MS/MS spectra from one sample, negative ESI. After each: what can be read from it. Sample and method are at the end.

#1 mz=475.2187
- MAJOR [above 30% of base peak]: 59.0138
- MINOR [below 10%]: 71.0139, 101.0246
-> Ion formula C22H35O11-; adduct and structure open. Collision energy 27.5.
Annotated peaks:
  71.0139 = C3H3O2-
  59.0138 = C2H3O2-

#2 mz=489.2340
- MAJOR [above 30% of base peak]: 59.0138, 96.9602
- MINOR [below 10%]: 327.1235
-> Ion formula C23H37O11-; adduct and structure open. Collision energy 27.5.
Annotated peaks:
  59.0138 = C2H3O2-

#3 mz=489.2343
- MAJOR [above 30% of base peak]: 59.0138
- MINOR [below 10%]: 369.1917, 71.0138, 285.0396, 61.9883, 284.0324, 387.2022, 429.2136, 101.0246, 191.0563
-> Ion formula C23H37O11-; adduct and structure open. Collision energy 27.5.
Annotated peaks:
  429.2136 = C21H33O9- (loss of C2H4O2)
  387.2022 = C19H31O8- (loss of C4H6O3)
  369.1917 = C19H29O7- (loss of C4H8O4)
  101.0246 = C4H5O3-
  71.0138 = C3H3O2-
  59.0138 = C2H3O2-

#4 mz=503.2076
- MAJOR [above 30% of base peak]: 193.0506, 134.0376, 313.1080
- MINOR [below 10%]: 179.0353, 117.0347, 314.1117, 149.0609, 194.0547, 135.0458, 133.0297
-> No confident match or formula. Collision energy 27.5.

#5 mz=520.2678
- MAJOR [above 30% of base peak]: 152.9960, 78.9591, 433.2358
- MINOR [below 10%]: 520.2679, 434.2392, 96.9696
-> Likely formula C24H44NO9P ([M-H]-, ion C24H43NO9P-). Class: Glycerophospholipids. Collision energy 27.5.
Annotated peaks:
  520.2679 = C24H43NO9P- (precursor)
  433.2358 = C21H38O7P- (loss of C3H5NO2)
  152.9960 = C3H6O5P-
  96.9696 = H2O4P-
  78.9591 = O3P-

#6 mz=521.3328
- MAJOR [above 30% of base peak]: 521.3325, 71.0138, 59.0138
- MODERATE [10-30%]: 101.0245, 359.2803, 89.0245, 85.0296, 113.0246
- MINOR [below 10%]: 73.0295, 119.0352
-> Likely formula C26H50O10 ([M-H]-, ion C26H49O10-). Collision energy 27.5.
Annotated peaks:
  521.3325 = C26H49O10- (precursor)
  359.2803 = C20H39O5- (loss of C6H10O5)
  119.0352 = C4H7O4-
  113.0246 = C5H5O3-
  101.0245 = C4H5O3-
  89.0245 = C3H5O3-
  85.0296 = C4H5O2-
  73.0295 = C3H5O2-
  71.0138 = C3H3O2-
  59.0138 = C2H3O2-

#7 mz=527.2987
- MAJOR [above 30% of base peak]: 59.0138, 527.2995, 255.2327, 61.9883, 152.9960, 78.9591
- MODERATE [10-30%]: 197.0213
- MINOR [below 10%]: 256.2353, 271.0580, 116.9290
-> Unknown. Collision energy 27.5.

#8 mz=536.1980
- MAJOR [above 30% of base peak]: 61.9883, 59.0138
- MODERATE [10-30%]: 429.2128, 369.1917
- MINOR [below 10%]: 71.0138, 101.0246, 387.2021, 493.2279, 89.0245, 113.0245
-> Formula only (level 4): ion C22H34NO14-; adduct uncertain. Collision energy 27.5.
Annotated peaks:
  429.2128 = C21H33O9- (loss of CHNO5)
  387.2021 = C19H31O8- (loss of C3H3NO6)
  369.1917 = C19H29O7- (loss of C3H5NO7)
  113.0245 = C5H5O3-
  101.0246 = C4H5O3-
  89.0245 = C3H5O3-
  71.0138 = C3H3O2-
  59.0138 = C2H3O2-

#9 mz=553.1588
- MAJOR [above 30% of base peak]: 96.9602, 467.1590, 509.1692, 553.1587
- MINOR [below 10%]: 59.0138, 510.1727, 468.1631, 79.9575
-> Likely formula C22H34O14S ([M-H]-, ion C22H33O14S-). Collision energy 27.5.
Annotated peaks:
  553.1587 = C22H33O14S- (precursor)
  509.1692 = C21H33O12S- (loss of CO2)
  467.1590 = C19H31O11S- (loss of C3H2O3)
  96.9602 = HO4S-
  59.0138 = C2H3O2-

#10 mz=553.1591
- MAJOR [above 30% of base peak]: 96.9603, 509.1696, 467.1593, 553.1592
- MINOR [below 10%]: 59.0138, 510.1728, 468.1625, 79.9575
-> Likely formula C22H34O14S ([M-H]-, ion C22H33O14S-). Collision energy 27.5.
Annotated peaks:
  553.1592 = C22H33O14S- (precursor)
  509.1696 = C21H33O12S- (loss of CO2)
  467.1593 = C19H31O11S- (loss of C3H2O3)
  96.9603 = HO4S-
  59.0138 = C2H3O2-

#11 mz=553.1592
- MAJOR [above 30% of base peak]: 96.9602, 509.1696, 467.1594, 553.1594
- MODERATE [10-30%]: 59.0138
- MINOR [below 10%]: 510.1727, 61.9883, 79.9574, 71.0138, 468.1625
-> Likely formula C22H34O14S ([M-H]-, ion C22H33O14S-). Collision energy 27.5.
Annotated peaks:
  553.1594 = C22H33O14S- (precursor)
  509.1696 = C21H33O12S- (loss of CO2)
  467.1594 = C19H31O11S- (loss of C3H2O3)
  96.9602 = HO4S-
  71.0138 = C3H3O2-
  59.0138 = C2H3O2-

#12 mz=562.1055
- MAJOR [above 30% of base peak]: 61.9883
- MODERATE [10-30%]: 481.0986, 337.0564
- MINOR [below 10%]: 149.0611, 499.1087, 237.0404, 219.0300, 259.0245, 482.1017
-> Not annotated. Collision energy 27.5.

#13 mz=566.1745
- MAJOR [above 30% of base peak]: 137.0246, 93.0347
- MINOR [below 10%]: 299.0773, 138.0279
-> No confident match or formula. Collision energy 27.5.

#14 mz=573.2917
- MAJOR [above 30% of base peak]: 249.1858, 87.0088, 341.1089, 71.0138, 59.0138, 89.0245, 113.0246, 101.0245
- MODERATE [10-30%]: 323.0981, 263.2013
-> Ion formula C28H45O12-; adduct and structure open. Collision energy 27.5.
Annotated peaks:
  341.1089 = C12H21O11-
  323.0981 = C12H19O10-
  263.2013 = C17H27O2-
  249.1858 = C16H25O2-
  113.0246 = C5H5O3-
  101.0245 = C4H5O3-
  89.0245 = C3H5O3-
  87.0088 = C3H3O3-
  71.0138 = C3H3O2-
  59.0138 = C2H3O2-

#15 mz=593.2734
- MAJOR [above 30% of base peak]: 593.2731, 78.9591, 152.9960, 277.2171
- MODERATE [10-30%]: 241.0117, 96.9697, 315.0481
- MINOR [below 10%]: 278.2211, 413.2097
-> Level 3: LPI 18:3 | C27H47O12P | [M-H]-. Collision energy 27.5.
Annotated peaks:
  593.2731 = C27H46O12P- (precursor)
  413.2097 = C21H34O6P- (loss of C6H12O6)
  315.0481 = C9H16O10P-
  277.2171 = C18H29O2-
  241.0117 = C6H10O8P-
  152.9960 = C3H6O5P-
  96.9697 = H2O4P-
  78.9591 = O3P-

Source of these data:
Organism listed for the study: Coriandrum sativum
Instrument: Q Exactive
Study: Reference metabolome of Coriandrum sativum, several tissues, redundant spectra removed
